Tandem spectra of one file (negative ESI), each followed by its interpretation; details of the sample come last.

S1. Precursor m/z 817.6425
- 168.042|110 C4H11NO4P-
- 215.127|30
- 281.247|45 C18H33O2-
- 757.619|1000 C43H86N2O6P- loss of C2H4O2
- 817.643|64 C45H90N2O8P- (precursor)
Call: Fragments are those of a sphingomyelin. Mass fits SM 39:1;O2, C44H89N2O6P, as [M+HCOO]-. Retention time: 8.7 min. Energy setting: 35.

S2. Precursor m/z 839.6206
- 90.068|423
- 118.051|511 C4H8NO3-
- 144.161|652
- 150.966|700
- 255.232|1000 C16H31O2-
- 295.157|872
- 554.591|828
- 766.267|847
- 811.475|938
Call: Composition C45H89N2NaO8P-; not identified further. Another ion of the same compound would help confirm this. Retention time: 8.7 min. Energy setting: 35.

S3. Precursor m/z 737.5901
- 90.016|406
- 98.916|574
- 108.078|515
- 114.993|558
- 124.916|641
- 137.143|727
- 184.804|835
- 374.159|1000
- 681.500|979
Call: Unknown. Retention time: 8.8 min. Energy setting: 35.

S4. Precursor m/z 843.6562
- 168.042|131 C4H11NO4P-
- 783.635|1000 C45H88N2O6P- loss of C2H4O2
Call: [M+HCOO]- of SM 41:2;O2, C46H91N2O6P. Retention time: 8.8 min. Energy setting: 35.

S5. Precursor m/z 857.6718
- 107.072|20
- 168.042|109 C4H11NO4P-
- 175.018|23
- 249.726|28
- 340.151|26
- 341.841|25
- 380.816|25
- 388.776|25
- 479.144|27
- 493.768|29
- 585.265|26
- 594.482|29
- 797.651|1000 C46H90N2O6P- loss of C2H4O2
- 811.464|44
Call: [M+HCOO]- of SM 42:2;O2, C47H93N2O6P (rule-based lipid annotation). Retention time: 8.8 min. Energy setting: 35.

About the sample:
Organism: Homo sapiens
Acquired on: Obitrap ID-X Tribrid
Study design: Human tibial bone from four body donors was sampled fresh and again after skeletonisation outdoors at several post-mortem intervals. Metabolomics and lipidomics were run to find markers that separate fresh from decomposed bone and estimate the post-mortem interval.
Run details: time: 2-10 days (fresh, pre-placement); material: tibial bone; method: HILIC, negative ESI, metabolomics; clinical group: deceased body donor; decomposition stage: Fresh
Data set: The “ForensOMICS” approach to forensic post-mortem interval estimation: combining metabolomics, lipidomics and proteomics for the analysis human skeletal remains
